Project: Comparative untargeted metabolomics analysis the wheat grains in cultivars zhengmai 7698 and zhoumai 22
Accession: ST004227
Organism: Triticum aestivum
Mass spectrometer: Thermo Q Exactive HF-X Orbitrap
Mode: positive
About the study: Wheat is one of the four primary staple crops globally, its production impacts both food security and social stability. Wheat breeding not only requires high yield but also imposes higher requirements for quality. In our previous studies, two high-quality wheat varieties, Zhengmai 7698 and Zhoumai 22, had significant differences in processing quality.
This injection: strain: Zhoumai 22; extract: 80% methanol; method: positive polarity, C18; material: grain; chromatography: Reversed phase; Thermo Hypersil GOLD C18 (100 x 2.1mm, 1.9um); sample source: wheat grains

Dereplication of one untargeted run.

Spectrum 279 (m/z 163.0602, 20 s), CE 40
57.0342 | 28 C3H5O+ (loss of C3H6O4)
69.0342 | 97 C4H5O+ (loss of C2H6O4)
71.0496 | 29 C4H7O+ (loss of C2H4O4)
73.0290 | 31 C3H5O2+ (loss of C3H6O3)
79.0549 | 24
81.0340 | 32 C5H5O+ (loss of CH6O4)
83.0496 | 27 C5H7O+ (loss of CH4O4)
93.0701 | 24
99.0445 | 73 C5H7O2+ (loss of CH2O2 + H2O)
103.0545 | 24
107.0493 | 37
107.0856 | 25
117.0549 | 100 C5H9O3+ (loss of CH2O2)
131.0491 | 32
131.0854 | 31
133.0283 | 24
135.0441 | 47
135.0803 | 27
Annotation: The ion is C6H11O5+. Estimated probability 0.99.

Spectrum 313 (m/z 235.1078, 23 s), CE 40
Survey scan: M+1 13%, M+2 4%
58.0658 | 1
72.0812 | 1 C4H10N+ (loss of C8H5NO3)
86.0971 | 5
95.0856 | 1
122.0595 | 1 C7H8NO+ (loss of C5H7NO2)
146.0600 | 7 C9H8NO+ (loss of C3H7NO2)
148.0759 | 1 C9H10NO+ (loss of C3H5NO2)
150.0551 | 1 C8H8NO2+ (loss of C4H7NO)
160.0757 | 16 C10H10NO+ (loss of C2H5NO2)
161.0803 | 1
164.0701 | 1
176.0711 | 2 C10H10NO2+ (loss of C2H5NO)
179.1062 | 1
189.1022 | 3 C11H13N2O+ (loss of CH2O2)
201.9713 | 1
214.9365 | 1
217.0970 | 1 C12H13N2O2+ (loss of H2O)
235.1078 | 100 C12H15N2O3+ (precursor)
Annotation: Likely formula C12H14N2O3 ([M+H]+, ion C12H15N2O3+). Estimated probability 0.89.
Ranked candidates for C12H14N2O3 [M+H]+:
- O=C(CO)NCCc1c[nH]c2ccc(O)cc12 (in silico) 5%
- O=C(O)N1CC2CC(C1)c1cccc(=O)n1C2 (in silico) 3%
- O=C(O)C1NCC2CC1Cn1c2cccc1=O (in silico) 3%
- not listed 89%

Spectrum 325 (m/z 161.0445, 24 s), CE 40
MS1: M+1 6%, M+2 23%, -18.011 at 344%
55.0186 | 7 C3H3O+ (loss of C3H6O4)
61.0290 | 7 C2H5O2+ (loss of C4H4O3)
69.0341 | 29 C4H5O+ (loss of C2H4O4)
83.0133 | 9 C4H3O2+ (loss of C2H6O3)
85.0288 | 10 C4H5O2+ (loss of C2H4O3)
91.0546 | 6
97.0289 | 40 C5H5O2+ (loss of CH2O2 + H2O)
99.0080 | 27 C4H3O3+ (loss of C2H6O2)
101.0236 | 6 C4H5O3+ (loss of C2H4O2)
105.0702 | 20
113.0236 | 100 C5H5O3+ (loss of CH4O2)
115.0392 | 13 C5H7O3+ (loss of CH2O2)
119.0857 | 7
125.0236 | 12 C6H5O3+ (loss of 2 H2O)
133.0644 | 10
133.1012 | 8
143.0336 | 9 C6H7O4+ (loss of H2O)
161.0445 | 17 C6H9O5+ (precursor)
Annotation: The ion is C6H9O5+. Estimated probability 1.00.

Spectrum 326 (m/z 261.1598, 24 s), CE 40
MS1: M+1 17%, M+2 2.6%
70.0658 | 2
84.0812 | 2
84.9405 | 1
96.0815 | 1
98.0969 | 57 C6H12N+ (loss of C9H9NO2)
114.0912 | 5 C6H12NO+ (loss of C9H9NO)
137.8299 | 1
148.0746 | 1
148.1109 | 1
218.0585 | 7
218.0836 | 2
261.1598 | 100 C15H21N2O2+ (precursor)
Annotation: The ion is C15H21N2O2+. Estimated probability 1.00.

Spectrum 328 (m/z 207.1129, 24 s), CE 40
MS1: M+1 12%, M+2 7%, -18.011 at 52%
55.9689 | 1
69.0340 | 1 C4H5O+ (loss of C7H10N2O)
88.0413 | 1
93.0704 | 1 C7H9+ (loss of C4H6N2O2)
95.0856 | 2 C7H11+ (loss of C4H4N2O2)
123.0807 | 1 C8H11O+ (loss of C3H4N2O)
146.0600 | 8 C9H8NO+ (loss of C2H7NO)
154.9434 | 1
160.0758 | 3 C10H10NO+ (loss of CH5NO)
164.0704 | 16 C9H10NO2+ (loss of C2H5N)
179.0708 | 1
189.1025 | 6 C11H13N2O+ (loss of H2O)
207.1132 | 100 C11H15N2O2+ (precursor)
Annotation: Likely formula C11H14N2O2 ([M+H]+, ion C11H15N2O2+). Estimated probability 0.98.

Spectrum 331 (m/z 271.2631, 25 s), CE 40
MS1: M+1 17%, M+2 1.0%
50.0513 | 3
55.0551 | 9 C4H7+
57.0707 | 27 C4H9+
67.0547 | 3 C5H7+
68.0112 | 3
69.0706 | 16 C5H9+
71.0863 | 12 C5H11+
83.0860 | 6 C6H11+ (loss of C11H24O2)
85.1021 | 5 C6H13+ (loss of C11H22O2)
89.0603 | 4
95.0859 | 4 C7H11+ (loss of C10H24O2)
103.0755 | 11 C5H11O2+ (loss of C12H24)
219.1514 | 18
219.1776 | 6
261.0188 | 4
271.2632 | 100 C17H35O2+ (precursor)
Annotation: Likely formula C17H34O2 ([M+H]+, ion C17H35O2+). Class: Fatty Acyls. Estimated probability 0.93.

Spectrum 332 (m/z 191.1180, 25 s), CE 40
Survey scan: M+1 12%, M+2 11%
107.1151 | 1
112.8466 | 2
114.9988 | 1
121.1012 | 2 C9H13+ (loss of C2H2N2O)
145.0646 | 3 C10H9O+ (loss of CH6N2)
145.1004 | 1
148.0756 | 30 C9H10NO+ (loss of C2H5N)
163.0750 | 3
191.1182 | 100 C11H15N2O+ (precursor)
Annotation: The ion is C11H15N2O+. Class: Lupin alkaloids. Possibly formed in the source. Estimated probability 1.00.

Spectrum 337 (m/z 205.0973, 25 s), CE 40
58.0659 | 77 C3H8N+ (loss of C8H5NO2)
68.0500 | 3
69.0338 | 3
81.0339 | 4 C5H5O+ (loss of C6H8N2O)
85.0289 | 2
99.0441 | 3
108.0810 | 2
109.0284 | 3
115.8955 | 2
121.0649 | 2
141.9238 | 2
146.0589 | 5
148.0757 | 2
159.0802 | 2
159.1175 | 2
160.0762 | 5 C10H10NO+ (loss of CH3NO)
176.0699 | 2
205.0991 | 100 C11H13N2O2+ (precursor)
Annotation: The ion is C11H13N2O2+. Estimated probability 0.95.

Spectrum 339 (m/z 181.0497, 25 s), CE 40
65.0392 | 11 C5H5+ (loss of C4H4O4)
67.0549 | 7 C5H7+ (loss of C4H2O4)
69.0340 | 7 C4H5O+ (loss of C5H4O3)
81.0340 | 25 C5H5O+ (loss of C4H4O3)
85.0288 | 7 C4H5O2+ (loss of C5H4O2)
93.0338 | 6 C6H5O+ (loss of C3H4O3)
93.0702 | 11 C7H9+ (loss of C2O4)
95.0495 | 6 C6H7O+ (loss of C3H2O3)
97.0653 | 7 C6H9O+ (loss of C3O3)
109.0283 | 15 C6H5O2+ (loss of C3H4O2)
110.0363 | 7 C6H6O2+•
121.0288 | 7 C7H5O2+ (loss of C2H4O2)
125.0594 | 9 C7H9O2+ (loss of C2O2)
153.0551 | 8 C8H9O3+ (loss of CO)
153.0698 | 12
164.1077 | 7
171.0657 | 10
181.0498 | 100 C9H9O4+ (precursor)
Annotation: The ion is C9H9O4+. Estimated probability 1.00.

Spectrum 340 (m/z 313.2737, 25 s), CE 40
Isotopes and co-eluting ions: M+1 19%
57.0343 | 7 C3H5O+
57.0706 | 31 C4H9+
69.0707 | 9 C5H9+
71.0861 | 20 C5H11+
81.0704 | 10 C6H9+
83.0859 | 9 C6H11+
85.1018 | 13 C6H13+
95.0862 | 7 C7H11+
136.0019 | 8
214.1368 | 8
313.2734 | 100 C19H37O3+ (precursor)
Annotation: The ion is C19H37O3+. Class: Glycerolipids. Estimated probability 1.00.

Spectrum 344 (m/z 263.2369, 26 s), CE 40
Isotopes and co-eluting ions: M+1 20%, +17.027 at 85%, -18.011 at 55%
67.0549 | 31 C5H7+ (loss of C13H24O)
74.8835 | 11
81.0706 | 57 C6H9+ (loss of C12H22O)
86.0609 | 15
95.0863 | 52 C7H11+ (loss of C11H20O)
100.0759 | 47
105.0699 | 13 C8H9+ (loss of C10H22O)
109.1012 | 25 C8H13+ (loss of C10H18O)
119.0865 | 13 C9H11+ (loss of C9H20O)
263.2366 | 100 C18H31O+ (precursor)
Annotation: The ion is C18H31O+. Estimated probability 1.00.

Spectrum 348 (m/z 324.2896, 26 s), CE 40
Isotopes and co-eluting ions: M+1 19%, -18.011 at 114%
62.0607 | 60 C2H8NO+
81.0705 | 16 C6H9+
85.0004 | 10
95.0855 | 18 C7H11+
215.8037 | 20
215.8289 | 100
300.9597 | 33
324.2877 | 35 C20H38NO2+ (precursor)
Annotation: Level 3: NAE 18:2 | C20H37NO2 | [M+H]+.
